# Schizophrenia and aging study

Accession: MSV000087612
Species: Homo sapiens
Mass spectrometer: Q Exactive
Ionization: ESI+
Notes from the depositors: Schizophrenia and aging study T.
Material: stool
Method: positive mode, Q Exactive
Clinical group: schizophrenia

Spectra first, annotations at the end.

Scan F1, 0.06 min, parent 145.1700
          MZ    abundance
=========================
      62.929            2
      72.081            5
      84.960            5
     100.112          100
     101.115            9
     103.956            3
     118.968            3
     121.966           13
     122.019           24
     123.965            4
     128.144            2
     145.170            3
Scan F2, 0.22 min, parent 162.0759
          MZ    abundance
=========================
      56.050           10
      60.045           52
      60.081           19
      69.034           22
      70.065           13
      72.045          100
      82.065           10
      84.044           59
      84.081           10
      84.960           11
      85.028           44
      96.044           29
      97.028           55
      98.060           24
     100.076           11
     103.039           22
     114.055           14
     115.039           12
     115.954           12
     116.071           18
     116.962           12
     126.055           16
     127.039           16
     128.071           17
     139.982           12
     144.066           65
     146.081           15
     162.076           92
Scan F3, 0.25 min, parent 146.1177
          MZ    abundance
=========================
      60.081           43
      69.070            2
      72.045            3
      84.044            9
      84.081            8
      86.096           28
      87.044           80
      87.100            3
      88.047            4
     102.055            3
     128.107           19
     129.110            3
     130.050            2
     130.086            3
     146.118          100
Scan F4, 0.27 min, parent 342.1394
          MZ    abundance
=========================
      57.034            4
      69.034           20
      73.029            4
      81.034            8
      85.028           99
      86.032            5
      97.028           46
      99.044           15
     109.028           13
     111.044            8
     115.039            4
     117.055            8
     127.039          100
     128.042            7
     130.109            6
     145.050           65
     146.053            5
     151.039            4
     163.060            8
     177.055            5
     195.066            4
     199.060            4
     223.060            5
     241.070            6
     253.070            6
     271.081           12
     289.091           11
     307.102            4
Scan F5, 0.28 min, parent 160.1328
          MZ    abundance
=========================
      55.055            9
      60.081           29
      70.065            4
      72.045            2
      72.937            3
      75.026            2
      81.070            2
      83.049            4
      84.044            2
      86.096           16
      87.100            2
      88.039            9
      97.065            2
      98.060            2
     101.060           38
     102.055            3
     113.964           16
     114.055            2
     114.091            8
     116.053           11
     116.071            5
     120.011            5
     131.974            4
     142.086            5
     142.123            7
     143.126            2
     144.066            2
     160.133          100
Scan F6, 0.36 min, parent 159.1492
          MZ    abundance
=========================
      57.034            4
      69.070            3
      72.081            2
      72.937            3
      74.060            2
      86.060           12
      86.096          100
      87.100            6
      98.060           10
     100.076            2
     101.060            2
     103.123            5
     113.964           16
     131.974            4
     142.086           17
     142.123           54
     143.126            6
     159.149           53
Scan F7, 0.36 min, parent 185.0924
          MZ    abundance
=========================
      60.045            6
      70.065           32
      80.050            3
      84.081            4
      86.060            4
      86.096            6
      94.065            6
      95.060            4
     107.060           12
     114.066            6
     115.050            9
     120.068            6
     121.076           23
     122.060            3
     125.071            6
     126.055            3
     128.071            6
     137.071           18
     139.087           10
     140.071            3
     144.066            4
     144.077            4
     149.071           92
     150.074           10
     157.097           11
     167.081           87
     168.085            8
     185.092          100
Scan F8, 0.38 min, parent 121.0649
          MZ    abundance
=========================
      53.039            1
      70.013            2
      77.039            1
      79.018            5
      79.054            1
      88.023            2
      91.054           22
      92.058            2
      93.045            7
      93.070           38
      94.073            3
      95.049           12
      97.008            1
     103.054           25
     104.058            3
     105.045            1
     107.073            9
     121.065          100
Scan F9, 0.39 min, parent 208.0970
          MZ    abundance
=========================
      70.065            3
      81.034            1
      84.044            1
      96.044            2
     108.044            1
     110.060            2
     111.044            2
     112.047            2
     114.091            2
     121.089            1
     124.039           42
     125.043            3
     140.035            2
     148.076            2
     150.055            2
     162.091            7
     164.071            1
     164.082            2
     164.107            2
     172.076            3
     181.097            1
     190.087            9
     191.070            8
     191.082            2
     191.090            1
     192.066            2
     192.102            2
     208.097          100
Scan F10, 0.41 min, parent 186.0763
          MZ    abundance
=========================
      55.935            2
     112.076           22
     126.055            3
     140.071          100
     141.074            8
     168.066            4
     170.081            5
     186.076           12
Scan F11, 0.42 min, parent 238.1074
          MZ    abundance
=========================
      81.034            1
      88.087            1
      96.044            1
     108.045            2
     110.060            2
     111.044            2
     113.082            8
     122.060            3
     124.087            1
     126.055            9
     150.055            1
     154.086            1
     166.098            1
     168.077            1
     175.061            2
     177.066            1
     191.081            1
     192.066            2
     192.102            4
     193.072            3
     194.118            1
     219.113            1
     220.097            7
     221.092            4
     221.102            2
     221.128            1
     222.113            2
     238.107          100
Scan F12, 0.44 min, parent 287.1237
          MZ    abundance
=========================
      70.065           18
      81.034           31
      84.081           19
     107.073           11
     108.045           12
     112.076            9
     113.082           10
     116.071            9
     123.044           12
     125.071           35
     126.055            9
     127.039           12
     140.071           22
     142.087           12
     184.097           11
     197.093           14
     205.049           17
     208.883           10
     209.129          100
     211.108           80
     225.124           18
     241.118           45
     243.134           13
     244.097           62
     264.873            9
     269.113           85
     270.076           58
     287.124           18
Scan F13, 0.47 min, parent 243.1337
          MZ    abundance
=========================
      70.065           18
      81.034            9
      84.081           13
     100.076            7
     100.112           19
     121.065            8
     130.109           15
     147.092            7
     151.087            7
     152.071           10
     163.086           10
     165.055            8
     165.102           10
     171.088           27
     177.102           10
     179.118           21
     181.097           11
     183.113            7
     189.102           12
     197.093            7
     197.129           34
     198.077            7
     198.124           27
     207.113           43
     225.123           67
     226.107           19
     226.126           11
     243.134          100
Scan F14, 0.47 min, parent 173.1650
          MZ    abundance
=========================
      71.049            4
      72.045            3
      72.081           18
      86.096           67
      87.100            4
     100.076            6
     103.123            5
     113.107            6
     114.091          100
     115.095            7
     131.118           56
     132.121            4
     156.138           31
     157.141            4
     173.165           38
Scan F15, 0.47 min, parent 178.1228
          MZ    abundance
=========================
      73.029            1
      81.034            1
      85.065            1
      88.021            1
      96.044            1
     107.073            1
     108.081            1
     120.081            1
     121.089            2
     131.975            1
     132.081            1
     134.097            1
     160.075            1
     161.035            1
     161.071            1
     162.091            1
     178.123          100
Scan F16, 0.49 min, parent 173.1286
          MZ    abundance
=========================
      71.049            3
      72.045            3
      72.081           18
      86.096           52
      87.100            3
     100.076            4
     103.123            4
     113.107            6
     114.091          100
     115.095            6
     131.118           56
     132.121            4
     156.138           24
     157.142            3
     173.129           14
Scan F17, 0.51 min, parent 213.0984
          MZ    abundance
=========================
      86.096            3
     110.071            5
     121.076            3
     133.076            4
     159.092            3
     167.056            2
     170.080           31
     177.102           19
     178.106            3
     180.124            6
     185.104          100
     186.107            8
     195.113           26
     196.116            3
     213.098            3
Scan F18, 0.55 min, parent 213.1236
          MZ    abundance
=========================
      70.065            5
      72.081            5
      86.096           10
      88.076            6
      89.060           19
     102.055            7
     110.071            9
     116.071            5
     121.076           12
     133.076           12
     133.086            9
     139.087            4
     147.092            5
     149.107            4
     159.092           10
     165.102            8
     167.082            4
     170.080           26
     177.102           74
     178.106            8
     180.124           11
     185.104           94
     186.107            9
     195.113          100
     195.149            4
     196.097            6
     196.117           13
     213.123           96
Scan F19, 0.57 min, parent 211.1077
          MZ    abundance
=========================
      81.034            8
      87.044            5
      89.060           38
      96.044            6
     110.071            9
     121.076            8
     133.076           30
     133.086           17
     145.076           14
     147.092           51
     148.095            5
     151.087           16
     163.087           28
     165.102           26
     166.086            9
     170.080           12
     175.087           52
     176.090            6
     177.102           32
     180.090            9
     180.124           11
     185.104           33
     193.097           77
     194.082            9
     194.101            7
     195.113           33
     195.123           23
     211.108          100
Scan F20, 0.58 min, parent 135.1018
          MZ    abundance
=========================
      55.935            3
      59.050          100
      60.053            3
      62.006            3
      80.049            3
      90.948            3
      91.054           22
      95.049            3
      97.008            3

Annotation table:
F1 (145.1700): Ion C8H21N2+, likely [M+H]+ of C8H20N2; structure open. Likely class: Organonitrogen compounds. Estimated probability 0.92.
Possible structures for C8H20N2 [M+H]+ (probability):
N,N'-diethylbutane-1,4-diamine, CCNCCCCNCC (0.17)
other (0.83)
Fragment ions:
145.170 = C8H21N2+ precursor
100.112 = C6H14N+ (C2H7N lost)
72.081 = C4H10N+ (C4H11N lost)
F2 (162.0759): Ion formula C6H12NO4+; adduct and structure open.
Fragment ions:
162.076 = C6H12NO4+ precursor
144.066 = C6H10NO3+ (H2O lost)
127.039 = C6H7O3+ (H2O + NH3 lost)
126.055 = C6H8NO2+ (2 H2O lost)
116.071 = C5H10NO2+ (CH2O2 lost)
115.039 = C5H7O3+ (CH5NO lost)
114.055 = C5H8NO2+ (CH4O2 lost)
103.039 = C4H7O3+ (C2H5NO lost)
100.076 = C5H10NO+ (CH2O3 lost)
98.060 = C5H8NO+ (CH2O2 + H2O lost)
97.028 = C5H5O2+ (CH7NO2 lost)
96.044 = C5H6NO+ (CH6O3 lost)
85.028 = C4H5O2+ (C2H7NO2 lost)
84.081 = C5H10N+ (CH2O4 lost)
84.044 = C4H6NO+ (C2H6O3 lost)
82.065 = C5H8N+ (CH4O4 lost)
72.045 = C3H6NO+ (C3H6O3 lost)
70.065 = C4H8N+ (C2H4O4 lost)
69.034 = C4H5O+ (C2H7NO3 lost)
60.081 = C3H10N+
60.045 = C2H6NO+
56.050 = C3H6N+
F3 (146.1177): Ion formula C7H16NO2+; adduct and structure open. Estimated probability 1.00.
Fragment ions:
146.118 = C7H16NO2+ precursor
130.086 = C6H12NO2+ (CH4 lost)
128.107 = C7H14NO+ (H2O lost)
87.044 = C4H7O2+ (C3H9N lost)
86.096 = C5H12N+ (C2H4O2 lost)
84.081 = C5H10N+ (C2H6O2 lost)
84.044 = C4H6NO+ (C3H10O lost)
72.045 = C3H6NO+ (C4H10O lost)
60.081 = C3H10N+ (C4H6O2 lost)
F4 (342.1394): Ion C12H24NO10+, likely [M+NH4]+ of C12H20O10; structure open.
Possible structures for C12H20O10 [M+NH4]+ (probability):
bis-fructose 2',1:2,1'-dianhydride, OCC1OC2(COC3(CO2)OC(CO)C(O)C3O)C(O)C1O (0.11)
OCC1OC(O)C(O)C(O)C1OC1OC2COC(C2O)C1O (0.10)
OCC1OC2OCC3(OCC(O)C(O)C3O)OC2C(O)C1O (0.10)
OCC1OC2OC3C(OC(CO)C(O)C3O)OC2C(O)C1O (0.10)
OCC1OC2OCC3(OC(CO)C(O)C3O)OC2C(O)C1O (0.09)
other (0.50)
Fragment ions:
289.091 = C12H17O8+ (2 H2O + NH3 lost)
271.081 = C12H15O7+ (H9NO3 lost)
253.070 = C12H13O6+ (H11NO4 lost)
241.070 = C11H13O6+
223.060 = C11H11O5+
199.060 = C9H11O5+
177.055 = C10H9O3+
163.060 = C6H11O5+
151.039 = C8H7O3+
145.050 = C6H9O4+
127.039 = C6H7O3+
117.055 = C5H9O3+
111.044 = C6H7O2+
109.028 = C6H5O2+
99.044 = C5H7O2+
97.028 = C5H5O2+
85.028 = C4H5O2+
81.034 = C5H5O+
69.034 = C4H5O+
57.034 = C3H5O+
F5 (160.1328): Ion formula C8H18NO2+; adduct and structure open. Estimated probability 1.00.
Fragment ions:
160.133 = C8H18NO2+ precursor
142.123 = C8H16NO+ (H2O lost)
116.071 = C5H10NO2+ (C3H8 lost)
114.091 = C6H12NO+ (C2H6O lost)
102.055 = C4H8NO2+ (C4H10 lost)
101.060 = C5H9O2+ (C3H9N lost)
98.060 = C5H8NO+ (C3H10O lost)
97.065 = C6H9O+ (C2H9NO lost)
88.039 = C3H6NO2+ (C5H12 lost)
86.096 = C5H12N+ (C3H6O2 lost)
84.044 = C4H6NO+ (C4H12O lost)
83.049 = C5H7O+ (C3H11NO lost)
81.070 = C6H9+ (C2H9NO2 lost)
72.045 = C3H6NO+ (C5H12O lost)
70.065 = C4H8N+ (C4H10O2 lost)
60.081 = C3H10N+
55.055 = C4H7+
F6 (159.1492): C3:0 Cadaverine, C8H18N2O, [M+H]+, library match (level 2). SMILES CCC(=O)NCCCCCN.
Fragment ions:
159.149 = C8H19N2O+ precursor
142.123 = C8H16NO+ (NH3 lost)
103.123 = C5H15N2+ (*NCCCCCN)
100.076 = C5H10NO+ (*CCNC(=O)CC)
86.096 = C5H12N+ (*CCCCCN)
86.060 = C4H8NO+ (*CNC(=O)CC)
74.060 = C3H8NO+ (C5H11N lost)
72.081 = C4H10N+ (*CCCCN)
69.070 = C5H9+ (C3H10N2O lost)
57.034 = C3H5O+
F7 (185.0924): Ion C8H13N2O3+, likely [M+H]+ of C8H12N2O3; structure open.
Possible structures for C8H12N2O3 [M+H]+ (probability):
4-pyrazin-2-ylbutane-1,2,3-triol, OCC(O)C(O)Cc1cnccn1 (0.18)
3-[3-(hydroxymethyl)pyrazin-2-yl]propane-1,2-diol, OCc1nccnc1CC(O)CO (0.18)
other (0.64)
Fragment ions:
185.092 = C8H13N2O3+ precursor
167.081 = C8H11N2O2+ (H2O lost)
157.097 = C7H13N2O2+ (CO lost)
149.071 = C8H9N2O+ (2 H2O lost)
144.066 = C6H10NO3+ (C2H3N lost)
139.087 = C7H11N2O+ (CH2O2 lost)
137.071 = C7H9N2O+ (CH4O2 lost)
128.071 = C6H10NO2+ (C2H3NO lost)
125.071 = C6H9N2O+ (C2H4O2 lost)
121.076 = C7H9N2+ (CH2O2 + H2O lost)
115.050 = C4H7N2O2+ (C4H6O lost)
107.060 = C6H7N2+ (C2H6O3 lost)
95.060 = C5H7N2+ (C3H6O3 lost)
94.065 = C6H8N+ (C2H5NO3 lost)
86.096 = C5H12N+ (C3HNO3 lost)
86.060 = C4H8NO+ (C4H5NO2 lost)
84.081 = C5H10N+
70.065 = C4H8N+
60.045 = C2H6NO+
F8 (121.0649): Ion formula C8H9O+; adduct and structure open.
Fragment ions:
121.065 = C8H9O+ precursor
103.054 = C8H7+ (H2O lost)
95.049 = C6H7O+ (C2H2 lost)
93.070 = C7H9+ (CO lost)
91.054 = C7H7+ (CH2O lost)
79.018 = C5H3O+ (C3H6 lost)
F9 (208.0970): Ion formula C11H14NO3+; adduct and structure open. Estimated probability 0.98.
Fragment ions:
208.097 = C11H14NO3+ precursor
191.070 = C11H11O3+ (NH3 lost)
190.087 = C11H12NO2+ (H2O lost)
172.076 = C11H10NO+ (2 H2O lost)
164.107 = C10H14NO+ (CO2 lost)
162.091 = C10H12NO+ (CH2O2 lost)
150.055 = C8H8NO2+ (C3H6O lost)
148.076 = C9H10NO+ (C2H4O2 lost)
140.035 = C6H6NO3+ (C5H8 lost)
124.039 = C6H6NO2+ (C5H8O lost)
111.044 = C6H7O2+ (C5H7NO lost)
110.060 = C6H8NO+ (C5H6O2 lost)
96.044 = C5H6NO+
70.065 = C4H8N+
F10 (186.0763): Ion formula C8H12NO4+; adduct and structure open. Estimated probability 1.00.
Possible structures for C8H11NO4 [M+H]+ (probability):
1-(2-oxopropanoyl)pyrrolidine-2-carboxylic acid, CC(=O)C(=O)N1CCCC1C(=O)O (0.23)
other (0.77)
Fragment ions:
186.076 = C8H12NO4+ precursor
140.071 = C7H10NO2+ (CH2O2 lost)
112.076 = C6H10NO+ (C2H2O3 lost)
F11 (238.1074): Ion formula C12H16NO4+; adduct and structure open. Estimated probability 0.98.
Possible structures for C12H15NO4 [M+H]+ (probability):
CCCN1CC23C=CC(O2)C(C(=O)O)C3C1=O (0.07)
CC(C)N1CC23C=CC(O2)C(C(=O)O)C3C1=O (0.06)
Fruit rot toxin A, CCC(C)C(=O)C1OC12C(=O)C=C(C)N=C2O (0.05)
other (0.82)
Fragment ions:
238.107 = C12H16NO4+ precursor
220.097 = C12H14NO3+ (H2O lost)
194.118 = C11H16NO2+ (CO2 lost)
192.102 = C11H14NO2+ (CH2O2 lost)
192.066 = C10H10NO3+ (C2H6O lost)
154.086 = C8H12NO2+ (C4H4O2 lost)
150.055 = C8H8NO2+ (C4H8O2 lost)
126.055 = C6H8NO2+
122.060 = C7H8NO+
111.044 = C6H7O2+
110.060 = C6H8NO+
108.045 = C6H6NO+
96.044 = C5H6NO+
81.034 = C5H5O+
F12 (287.1237): Best ion formula, uncertain: C12H19N2O6+.
Fragment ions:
287.124 = C12H19N2O6+ precursor
269.113 = C12H17N2O5+ (H2O lost)
243.134 = C11H19N2O4+ (CO2 lost)
241.118 = C11H17N2O4+ (CH2O2 lost)
225.124 = C11H17N2O3+ (CH2O3 lost)
211.108 = C10H15N2O3+ (C2H4O3 lost)
209.129 = C11H17N2O2+ (CH2O4 lost)
205.049 = C11H9O4+ (CH10N2O2 lost)
197.093 = C9H13N2O3+ (C3H6O3 lost)
184.097 = C9H14NO3+
142.087 = C7H12NO2+
140.071 = C7H10NO2+
127.039 = C6H7O3+
126.055 = C6H8NO2+
125.071 = C6H9N2O+
123.044 = C7H7O2+
116.071 = C5H10NO2+
112.076 = C6H10NO+
108.045 = C6H6NO+
107.073 = C7H9N+•
84.081 = C5H10N+
81.034 = C5H5O+
70.065 = C4H8N+
F13 (243.1337): Ion C11H19N2O4+, likely [M+H]+ of C11H18N2O4; structure open. Estimated probability 0.84.
Fragment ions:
243.134 = C11H19N2O4+ precursor
226.107 = C11H16NO4+ (NH3 lost)
225.123 = C11H17N2O3+ (H2O lost)
207.113 = C11H15N2O2+ (2 H2O lost)
198.077 = C9H12NO4+ (C2H7N lost)
197.129 = C10H17N2O2+ (CH2O2 lost)
197.093 = C9H13N2O3+ (C2H6O lost)
189.102 = C11H13N2O+ (3 H2O lost)
183.113 = C9H15N2O2+ (C2H4O2 lost)
181.097 = C9H13N2O2+ (C2H6O2 lost)
179.118 = C10H15N2O+ (CH2O2 + H2O lost)
177.102 = C10H13N2O+ (CH6O3 lost)
165.102 = C9H13N2O+ (C2H6O3 lost)
165.055 = C9H9O3+ (C2H10N2O lost)
163.086 = C9H11N2O+ (C2H8O3 lost)
152.071 = C8H10NO2+ (C3H9NO2 lost)
151.087 = C8H11N2O+ (C3H8O3 lost)
147.092 = C9H11N2+ (C2H8O4 lost)
121.065 = C8H9O+
100.112 = C6H14N+
100.076 = C5H10NO+
84.081 = C5H10N+
81.034 = C5H5O+
70.065 = C4H8N+
F14 (173.1650): Ion C9H21N2O+, likely [M+H]+ of C9H20N2O; structure open. Likely class: Carboximidic acids and derivatives. Estimated probability 1.00.
Possible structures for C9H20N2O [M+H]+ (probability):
N-(5-aminopentyl)butanamide, CCCC(=O)NCCCCCN (in silico) (0.10)
N-(5-aminopentyl)-2-methylpropanamide, CC(C)C(=O)NCCCCCN (0.09)
other (0.81)
Fragment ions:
173.165 = C9H21N2O+ precursor
156.138 = C9H18NO+ (NH3 lost)
131.118 = C6H15N2O+ (C3H6 lost)
114.091 = C6H12NO+ (C3H9N lost)
113.107 = C6H13N2+ (C3H8O lost)
103.123 = C5H15N2+ (C4H6O lost)
100.076 = C5H10NO+ (C4H11N lost)
86.096 = C5H12N+ (C4H9NO lost)
72.081 = C4H10N+
71.049 = C4H7O+
F15 (178.1228): Ion formula C11H16NO+; adduct and structure open.
Fragment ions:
178.123 = C11H16NO+ precursor
162.091 = C10H12NO+ (CH4 lost)
134.097 = C9H12N+ (C2H4O lost)
132.081 = C9H10N+ (C2H6O lost)
121.089 = C8H11N+•
120.081 = C8H10N+ (C3H6O lost)
108.081 = C7H10N+ (C4H6O lost)
107.073 = C7H9N+•
96.044 = C5H6NO+ (C6H10 lost)
85.065 = C5H9O+ (C6H7N lost)
81.034 = C5H5O+ (C6H11N lost)
F16 (173.1286): N-(4-acetamidobutyl)acetamide, C8H16N2O2, [M+H]+, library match (level 2). SMILES CC(=O)NCCCCNC(C)=O.
Fragment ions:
173.129 = C8H17N2O2+ precursor
131.118 = C6H15N2O+ (C2H2O lost)
114.091 = C6H12NO+ (*CCCCNC(C)=O)
113.107 = C6H13N2+ (C2H4O2 lost)
103.123 = C5H15N2+ (C3H2O2 lost)
100.076 = C5H10NO+ (*CCCNC(C)=O)
86.096 = C5H12N+ (C3H5NO2 lost)
72.081 = C4H10N+
72.045 = C3H6NO+
71.049 = C4H7O+
F17 (213.0984): Ion C8H13N4O3+, likely [M+H]+ of C8H12N4O3; structure open. Likely class: Diazines. Estimated probability 0.94.
Possible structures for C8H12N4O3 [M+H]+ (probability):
CN(C=O)c1c(N)n(C)c(=O)n(C)c1=O (0.42)
COc1nc(N)nc(OC)c1N(C)C=O (in silico) (0.03)
other (0.55)
Fragment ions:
213.098 = C8H13N4O3+ precursor
185.104 = C7H13N4O2+ (CO lost)
170.080 = C6H10N4O2+•
110.071 = C5H8N3+
F18 (213.1236): Ion C10H17N2O3+, likely [M+H]+ of C10H16N2O3; structure open.
Possible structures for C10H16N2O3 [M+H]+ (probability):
OCCc1cnc(CCO)c(CCO)n1 (in silico) (0.16)
other (0.84)
Fragment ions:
213.123 = C10H17N2O3+ precursor
196.097 = C10H14NO3+ (NH3 lost)
195.113 = C10H15N2O2+ (H2O lost)
177.102 = C10H13N2O+ (2 H2O lost)
167.082 = C8H11N2O2+ (C2H6O lost)
165.102 = C9H13N2O+ (CH4O2 lost)
159.092 = C10H11N2+ (3 H2O lost)
147.092 = C9H11N2+ (CH6O3 lost)
139.087 = C7H11N2O+ (C3H6O2 lost)
133.086 = C6H13O3+ (C4H4N2 lost)
133.076 = C8H9N2+ (C2H8O3 lost)
121.076 = C7H9N2+ (C3H8O3 lost)
116.071 = C5H10NO2+ (C5H7NO lost)
102.055 = C4H8NO2+
89.060 = C4H9O2+
88.076 = C4H10NO+
86.096 = C5H12N+
72.081 = C4H10N+
70.065 = C4H8N+
F19 (211.1077): Ion C10H15N2O3+, likely [M+H]+ of C10H14N2O3; structure open. Estimated probability 0.81.
Fragment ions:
211.108 = C10H15N2O3+ precursor
194.082 = C10H12NO3+ (NH3 lost)
193.097 = C10H13N2O2+ (H2O lost)
180.090 = C9H12N2O2+•
175.087 = C10H11N2O+ (2 H2O lost)
166.086 = C9H12NO2+ (CH3NO lost)
165.102 = C9H13N2O+ (CH2O2 lost)
163.087 = C9H11N2O+ (CH4O2 lost)
151.087 = C8H11N2O+ (C2H4O2 lost)
147.092 = C9H11N2+ (CH2O2 + H2O lost)
145.076 = C9H9N2+ (CH6O3 lost)
133.086 = C6H13O3+ (C4H2N2 lost)
133.076 = C8H9N2+ (C2H6O3 lost)
121.076 = C7H9N2+ (C3H6O3 lost)
96.044 = C5H6NO+
89.060 = C4H9O2+
87.044 = C4H7O2+
81.034 = C5H5O+
F20 (135.1018): Ion C6H15O3+, likely [M+H]+ of C6H14O3; structure open. Likely class: Organooxygen compounds. Estimated probability 0.97.
Possible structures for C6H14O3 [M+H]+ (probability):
Diglyme, COCCOCCOC (0.44)
poly(propylene glycol) macromolecule, CC(O)COC(C)CO (0.04)
other (0.52)
Fragment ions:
59.050 = C3H7O+ (C3H8O2 lost)
